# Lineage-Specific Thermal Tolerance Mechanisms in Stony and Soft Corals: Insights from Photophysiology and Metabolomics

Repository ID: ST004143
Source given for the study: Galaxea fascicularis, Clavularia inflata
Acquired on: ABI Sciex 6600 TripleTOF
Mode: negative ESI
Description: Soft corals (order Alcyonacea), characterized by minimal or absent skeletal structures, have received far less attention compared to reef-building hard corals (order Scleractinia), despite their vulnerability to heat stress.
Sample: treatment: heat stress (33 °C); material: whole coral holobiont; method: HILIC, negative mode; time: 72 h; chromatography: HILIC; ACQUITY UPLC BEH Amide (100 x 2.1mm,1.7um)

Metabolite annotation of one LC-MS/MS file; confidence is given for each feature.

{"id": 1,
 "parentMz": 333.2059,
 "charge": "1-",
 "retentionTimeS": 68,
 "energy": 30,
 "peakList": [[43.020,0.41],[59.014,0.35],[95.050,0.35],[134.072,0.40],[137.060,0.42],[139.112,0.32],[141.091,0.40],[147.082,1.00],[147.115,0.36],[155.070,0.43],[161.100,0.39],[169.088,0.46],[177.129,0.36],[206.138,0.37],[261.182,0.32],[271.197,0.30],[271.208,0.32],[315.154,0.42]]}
Likely formula C20H30O4 ([M-H]-, ion C20H29O4-). Estimated probability 0.94.
Assigned peaks: 271.208 C19H27O- loss of CH2O3 | 177.129 C12H17O- | 169.088 C9H13O3- | 155.070 C8H11O3- | 147.082 C10H11O- | 141.091 C8H13O2- | 139.112 C9H15O- | 137.060 C8H9O2- | 95.050 C6H7O- | 59.014 C2H3O2-

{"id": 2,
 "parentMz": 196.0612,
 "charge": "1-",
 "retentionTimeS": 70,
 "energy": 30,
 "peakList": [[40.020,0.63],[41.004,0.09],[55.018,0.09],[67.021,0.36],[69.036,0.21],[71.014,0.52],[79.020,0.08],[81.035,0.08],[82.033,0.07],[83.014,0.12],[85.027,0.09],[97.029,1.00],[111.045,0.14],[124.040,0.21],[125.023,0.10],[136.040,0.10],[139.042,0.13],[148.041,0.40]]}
Ion formula C9H10NO4-; adduct and structure open. Estimated probability 0.94.
Assigned peaks: 148.041 C8H6NO2- loss of CH4O2 | 136.040 C7H6NO2- loss of C2H4O2 | 125.023 C6H5O3- loss of C3H5NO | 124.040 C6H6NO2- loss of C3H4O2 | 111.045 C6H7O2- loss of C3H3NO2 | 97.029 C5H5O2- loss of C4H5NO2 | 83.014 C4H3O2- | 81.035 C5H5O- | 79.020 C5H3O- | 71.014 C3H3O2- | 69.036 C4H5O- | 55.018 C3H3O- | 41.004 C2HO- | 40.020 C2H2N-

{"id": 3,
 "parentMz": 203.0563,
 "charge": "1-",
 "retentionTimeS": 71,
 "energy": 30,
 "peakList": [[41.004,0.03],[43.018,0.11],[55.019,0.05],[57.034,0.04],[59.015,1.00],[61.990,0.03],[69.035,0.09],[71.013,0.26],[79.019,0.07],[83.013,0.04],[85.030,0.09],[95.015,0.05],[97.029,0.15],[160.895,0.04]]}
Ion formula C8H11O6-; adduct and structure open. Estimated probability 1.00.
Assigned peaks: 97.029 C5H5O2- | 85.030 C4H5O2- | 79.019 C5H3O- | 71.013 C3H3O2- | 69.035 C4H5O- | 59.015 C2H3O2- | 55.019 C3H3O- | 43.018 C2H3O-
Structure candidates for C8H12O6 [M-H]-, most likely first: CC(=O)OC1C2OCC(O2)C(O)C1O: 10% | CC(=O)OC1C(O)C2COC(O2)C1O: 10% | not listed: 80%

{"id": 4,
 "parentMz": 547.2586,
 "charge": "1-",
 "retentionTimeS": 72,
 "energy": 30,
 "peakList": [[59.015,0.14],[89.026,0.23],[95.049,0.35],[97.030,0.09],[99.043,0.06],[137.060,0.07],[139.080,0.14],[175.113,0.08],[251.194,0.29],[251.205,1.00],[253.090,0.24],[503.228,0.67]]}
Level 4: C33H34F3N2O2-.
Assigned peaks: 503.228 C31H30F3N2O- loss of C2H4O | 99.043 C3H6F3- | 97.030 C5H5O2- | 95.049 C6H7O- | 59.015 C2H3O2-

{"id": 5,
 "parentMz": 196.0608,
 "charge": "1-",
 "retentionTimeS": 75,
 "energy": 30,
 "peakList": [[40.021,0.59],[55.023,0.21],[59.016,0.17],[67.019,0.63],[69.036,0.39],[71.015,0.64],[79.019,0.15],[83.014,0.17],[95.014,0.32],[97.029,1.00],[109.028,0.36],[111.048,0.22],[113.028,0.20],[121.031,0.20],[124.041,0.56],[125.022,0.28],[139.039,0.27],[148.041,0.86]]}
Ion formula C9H10NO4-; adduct and structure open. Estimated probability 0.94.
Assigned peaks: 148.041 C8H6NO2- loss of CH4O2 | 139.039 C7H7O3- loss of C2H3NO | 124.041 C6H6NO2- loss of C3H4O2 | 97.029 C5H5O2- loss of C4H5NO2 | 95.014 C5H3O2- | 83.014 C4H3O2- | 79.019 C5H3O- | 71.015 C3H3O2- | 69.036 C4H5O- | 67.019 C4H3O-

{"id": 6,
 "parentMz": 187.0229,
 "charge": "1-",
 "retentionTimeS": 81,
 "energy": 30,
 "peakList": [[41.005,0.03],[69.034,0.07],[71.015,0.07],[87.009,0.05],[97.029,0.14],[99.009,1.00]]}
Ion formula C7H7O6-; adduct and structure open. Estimated probability 1.00.
Assigned peaks: 99.009 C4H3O3- loss of C3H4O3 | 97.029 C5H5O2- loss of C2H2O4 | 87.009 C3H3O3- | 71.015 C3H3O2- | 69.034 C4H5O-

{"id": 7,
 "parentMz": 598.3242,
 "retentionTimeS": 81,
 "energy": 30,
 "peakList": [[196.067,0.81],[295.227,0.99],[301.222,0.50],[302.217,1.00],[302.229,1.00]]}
Unassigned.

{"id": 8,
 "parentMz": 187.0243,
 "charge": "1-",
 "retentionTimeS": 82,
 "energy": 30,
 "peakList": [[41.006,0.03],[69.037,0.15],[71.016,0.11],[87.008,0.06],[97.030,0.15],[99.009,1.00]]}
Ion formula C7H7O6-; adduct and structure open. Estimated probability 1.00.
Assigned peaks: 99.009 C4H3O3- loss of C3H4O3 | 97.030 C5H5O2- loss of C2H2O4 | 87.008 C3H3O3-

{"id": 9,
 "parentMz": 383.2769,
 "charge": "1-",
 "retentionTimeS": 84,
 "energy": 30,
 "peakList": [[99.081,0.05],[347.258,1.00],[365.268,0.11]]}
Likely formula C22H40O5 ([M-H]-, ion C22H39O5-). Likely class: Fatty Acyls. Estimated probability 0.96.
Assigned peaks: 365.268 C22H37O4- loss of H2O | 347.258 C22H35O3- loss of 2 H2O | 99.081 C6H11O-
Structure candidates for C22H40O5 [M-H]-, most likely first: CCCCC(C)(O)CC=CC1C(O)CC(=O)C1CCCCCCC(O)CO: 9% | CCCCC(C)CC(O)CCC1C(O)CC(=O)C1CCCCCCC(=O)O (in silico): 3% | not listed: 88%

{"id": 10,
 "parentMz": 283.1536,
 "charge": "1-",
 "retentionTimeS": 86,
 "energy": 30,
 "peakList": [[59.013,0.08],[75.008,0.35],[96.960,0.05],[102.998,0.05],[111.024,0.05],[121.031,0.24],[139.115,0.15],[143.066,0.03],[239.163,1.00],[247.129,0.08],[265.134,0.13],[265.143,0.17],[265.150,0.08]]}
Ion formula C15H23O5-; adduct and structure open. Estimated probability 0.95.
Assigned peaks: 265.143 C15H21O4- loss of H2O | 239.163 C14H23O3- loss of CO2 | 121.031 C7H5O2- | 75.008 C2H3O3- | 59.013 C2H3O2-

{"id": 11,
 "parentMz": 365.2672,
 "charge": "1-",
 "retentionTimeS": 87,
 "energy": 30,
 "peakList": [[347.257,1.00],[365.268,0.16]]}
Likely formula C22H38O4 ([M-H]-, ion C22H37O4-). Likely class: Fatty Acyls. Estimated probability 0.99.
Assigned peaks: 365.268 C22H37O4- (precursor) | 347.257 C22H35O3- loss of H2O

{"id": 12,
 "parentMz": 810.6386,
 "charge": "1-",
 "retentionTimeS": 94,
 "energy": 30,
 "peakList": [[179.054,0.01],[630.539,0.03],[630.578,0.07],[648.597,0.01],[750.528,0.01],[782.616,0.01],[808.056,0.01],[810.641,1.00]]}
Lipid HexCer 41:2;O3 (C47H89NO9, [M-H]-); chains and positions are not fixed. Estimated probability 0.92.
Assigned peaks: 810.641 C47H88NO9- (precursor) | 782.616 C45H84NO9- loss of C2H4 | 648.597 C41H78NO4- | 630.578 C41H76NO3- | 179.054 C6H11O6-

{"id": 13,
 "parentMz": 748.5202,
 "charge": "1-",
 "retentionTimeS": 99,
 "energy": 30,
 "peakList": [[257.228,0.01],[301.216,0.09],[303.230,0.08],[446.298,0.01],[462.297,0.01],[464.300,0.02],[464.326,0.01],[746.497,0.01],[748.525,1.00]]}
Likely formula C43H76NO7P ([M-H]-, ion C43H75NO7P-). Likely class: Glycerophospholipids. Estimated probability 0.97.
Assigned peaks: 748.525 C43H75NO7P- (precursor) | 462.297 C23H45NO6P- | 303.230 C20H31O2- | 301.216 C20H29O2- | 257.228 C19H29-

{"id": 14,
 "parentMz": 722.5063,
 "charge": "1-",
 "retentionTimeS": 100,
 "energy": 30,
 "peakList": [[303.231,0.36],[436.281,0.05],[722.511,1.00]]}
Likely formula C41H74NO7P ([M-H]-, ion C41H73NO7P-). Likely class: Glycerophospholipids. Estimated probability 0.98.
Assigned peaks: 722.511 C41H73NO7P- (precursor) | 436.281 C21H43NO6P- | 303.231 C20H31O2-

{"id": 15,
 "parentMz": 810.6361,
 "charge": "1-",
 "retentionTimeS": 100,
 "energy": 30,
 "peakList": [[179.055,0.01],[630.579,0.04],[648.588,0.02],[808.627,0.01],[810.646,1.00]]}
Lipid HexCer 41:2;O3 (C47H89NO9, [M-H]-); chains and positions are not fixed. Estimated probability 0.98.
Assigned peaks: 810.646 C47H88NO9- (precursor) | 648.588 C41H78NO4- | 630.579 C41H76NO3- | 179.055 C6H11O6-

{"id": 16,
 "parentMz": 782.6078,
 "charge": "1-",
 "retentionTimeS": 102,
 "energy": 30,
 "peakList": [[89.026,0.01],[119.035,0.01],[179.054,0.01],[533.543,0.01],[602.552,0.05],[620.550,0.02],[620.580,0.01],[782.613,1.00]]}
Lipid HexCer 39:2;O3 (C45H85NO9, [M-H]-); chains and positions are not fixed. Estimated probability 0.96.
Assigned peaks: 782.613 C45H84NO9- (precursor) | 620.580 C43H74NO- | 620.550 C35H74NO7- | 602.552 C39H72NO3- | 179.054 C6H11O6- | 119.035 C4H7O4- | 89.026 C3H5O3-

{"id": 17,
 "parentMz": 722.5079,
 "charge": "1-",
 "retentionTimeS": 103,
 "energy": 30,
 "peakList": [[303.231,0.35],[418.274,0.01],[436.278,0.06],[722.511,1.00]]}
Likely formula C41H74NO7P ([M-H]-, ion C41H73NO7P-). Likely class: Glycerophospholipids. Estimated probability 0.98.
Assigned peaks: 722.511 C41H73NO7P- (precursor) | 303.231 C20H31O2-

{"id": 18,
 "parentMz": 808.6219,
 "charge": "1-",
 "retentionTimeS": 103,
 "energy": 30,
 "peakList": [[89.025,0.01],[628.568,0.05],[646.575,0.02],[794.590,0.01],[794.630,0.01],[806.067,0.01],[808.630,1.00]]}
Likely formula C47H87NO9 ([M-H]-, ion C47H86NO9-). Estimated probability 0.94.
Assigned peaks: 808.630 C47H86NO9- (precursor) | 646.575 C41H76NO4- | 628.568 C41H74NO3- | 89.025 C3H5O3-

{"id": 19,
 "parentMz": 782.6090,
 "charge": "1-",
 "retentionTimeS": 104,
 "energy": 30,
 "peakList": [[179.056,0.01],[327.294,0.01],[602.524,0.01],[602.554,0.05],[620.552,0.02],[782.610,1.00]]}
Lipid HexCer 39:2;O3 (C45H85NO9, [M-H]-); chains and positions are not fixed. Estimated probability 0.95.
Assigned peaks: 782.610 C45H84NO9- (precursor) | 602.554 C39H72NO3- | 602.524 C42H68NO- | 179.056 C6H11O6-

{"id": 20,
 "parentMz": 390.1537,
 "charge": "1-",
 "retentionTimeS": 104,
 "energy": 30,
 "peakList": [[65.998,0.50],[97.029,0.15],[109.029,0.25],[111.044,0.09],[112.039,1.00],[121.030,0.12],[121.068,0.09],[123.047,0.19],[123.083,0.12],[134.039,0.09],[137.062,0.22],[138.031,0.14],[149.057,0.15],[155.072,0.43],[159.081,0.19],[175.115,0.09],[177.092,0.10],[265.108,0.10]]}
Likely formula C20H25NO7 ([M-H]-, ion C20H24NO7-). Estimated probability 0.90.
Assigned peaks: 265.108 C14H17O5- | 177.092 C11H13O2- | 159.081 C11H11O- | 155.072 C8H11O3- | 137.062 C8H9O2- | 121.030 C7H5O2- | 112.039 C5H6NO2- | 111.044 C6H7O2- | 109.029 C6H5O2- | 97.029 C5H5O2- | 65.998 C3NO-

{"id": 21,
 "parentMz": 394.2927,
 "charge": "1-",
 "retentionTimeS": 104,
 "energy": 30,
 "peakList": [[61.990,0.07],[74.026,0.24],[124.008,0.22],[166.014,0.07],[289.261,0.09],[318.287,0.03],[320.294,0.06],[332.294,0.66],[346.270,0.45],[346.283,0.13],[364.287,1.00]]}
Likely formula C23H41NO4 ([M-H]-, ion C23H40NO4-). Likely class: Carboxylic acids and derivatives. Estimated probability 0.95.
Assigned peaks: 364.287 C22H38NO3- loss of CH2O | 332.294 C22H38NO- loss of CH2O3 | 320.294 C21H38NO- loss of C2H2O3 | 74.026 C2H4NO2-

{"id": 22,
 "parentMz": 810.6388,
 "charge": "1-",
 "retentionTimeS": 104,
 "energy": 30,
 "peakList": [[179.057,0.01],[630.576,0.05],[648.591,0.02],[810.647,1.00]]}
Lipid HexCer 41:2;O3 (C47H89NO9, [M-H]-); chains and positions are not fixed. Estimated probability 0.98.
Assigned peaks: 810.647 C47H88NO9- (precursor) | 648.591 C41H78NO4- | 179.057 C6H11O6-

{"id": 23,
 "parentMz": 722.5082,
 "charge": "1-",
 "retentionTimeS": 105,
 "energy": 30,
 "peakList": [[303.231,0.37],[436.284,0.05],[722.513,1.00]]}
Likely formula C41H74NO7P ([M-H]-, ion C41H73NO7P-). Likely class: Glycerophospholipids. Estimated probability 0.98.
Assigned peaks: 722.513 C41H73NO7P- (precursor) | 436.284 C21H43NO6P- | 303.231 C20H31O2-

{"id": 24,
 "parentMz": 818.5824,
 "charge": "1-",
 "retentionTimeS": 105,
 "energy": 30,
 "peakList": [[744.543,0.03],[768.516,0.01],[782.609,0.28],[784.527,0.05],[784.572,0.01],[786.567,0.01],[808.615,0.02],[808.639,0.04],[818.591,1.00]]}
Lipid HexCer 39:2;O3 (C45H85NO9, [M+Cl]-); chains and positions are not fixed. This ion alone may not settle the call. Estimated probability 0.91.
Assigned peaks: 818.591 C45H85ClNO9- (precursor) | 782.609 C45H84NO9- loss of HCl

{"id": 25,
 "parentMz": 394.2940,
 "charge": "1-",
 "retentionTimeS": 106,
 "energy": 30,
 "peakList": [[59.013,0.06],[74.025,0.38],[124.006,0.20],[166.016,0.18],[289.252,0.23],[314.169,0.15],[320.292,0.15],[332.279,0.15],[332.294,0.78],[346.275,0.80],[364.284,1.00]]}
Likely formula C23H41NO4 ([M-H]-, ion C23H40NO4-). Likely class: Carboxylic acids and derivatives. Estimated probability 0.95.
Assigned peaks: 364.284 C22H38NO3- loss of CH2O | 346.275 C22H36NO2- loss of CH4O2 | 332.294 C22H38NO- loss of CH2O3 | 320.292 C21H38NO- loss of C2H2O3 | 289.252 C20H33O- | 74.025 C2H4NO2- | 59.013 C2H3O2-

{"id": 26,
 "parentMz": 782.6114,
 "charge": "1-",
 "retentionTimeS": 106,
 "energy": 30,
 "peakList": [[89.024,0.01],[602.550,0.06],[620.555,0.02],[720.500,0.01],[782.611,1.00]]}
Lipid HexCer 39:2;O3 (C45H85NO9, [M-H]-); chains and positions are not fixed. Estimated probability 0.96.
Assigned peaks: 782.611 C45H84NO9- (precursor) | 602.550 C39H72NO3- | 89.024 C3H5O3-

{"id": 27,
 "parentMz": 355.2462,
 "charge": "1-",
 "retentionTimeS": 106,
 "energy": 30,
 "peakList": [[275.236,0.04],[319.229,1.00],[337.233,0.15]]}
Ion formula C20H35O5-; adduct and structure open. Estimated probability 0.99.
Assigned peaks: 319.229 C20H31O3- loss of 2 H2O | 275.236 C19H31O- loss of CH4O4
Structure candidates for C20H36O5 [M-H]-, most likely first: 13,14-dihydro Prostaglandin E1, CCCCCC(O)CCC1C(O)CC(=O)C1CCCCCCC(=O)O: 12% | not listed: 88%

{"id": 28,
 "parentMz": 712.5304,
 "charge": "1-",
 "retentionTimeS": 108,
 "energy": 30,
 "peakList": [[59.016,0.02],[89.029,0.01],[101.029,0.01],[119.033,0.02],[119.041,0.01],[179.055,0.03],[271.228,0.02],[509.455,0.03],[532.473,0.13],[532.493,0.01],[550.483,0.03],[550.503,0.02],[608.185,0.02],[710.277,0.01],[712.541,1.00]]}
Likely formula C40H75NO9 ([M-H]-, ion C40H74NO9-). Estimated probability 0.95.
Assigned peaks: 712.541 C40H74NO9- (precursor) | 550.503 C38H64NO- | 550.483 C34H64NO4- | 532.493 C31H66NO5- | 532.473 C34H62NO3- | 509.455 C32H61O4- | 271.228 C16H31O3- | 179.055 C6H11O6-

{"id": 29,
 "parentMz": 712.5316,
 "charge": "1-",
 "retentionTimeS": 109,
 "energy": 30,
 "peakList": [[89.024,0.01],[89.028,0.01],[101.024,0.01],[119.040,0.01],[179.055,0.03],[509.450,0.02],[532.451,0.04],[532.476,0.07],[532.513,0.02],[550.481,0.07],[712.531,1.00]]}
Likely formula C40H75NO9 ([M-H]-, ion C40H74NO9-). Likely class: Sphingolipids. Estimated probability 0.93.
Assigned peaks: 712.531 C40H74NO9- (precursor) | 550.481 C34H64NO4- | 532.513 C35H66NO2- | 532.476 C34H62NO3- | 532.451 C37H58NO- | 179.055 C6H11O6- | 101.024 C4H5O3- | 89.024 C3H5O3-
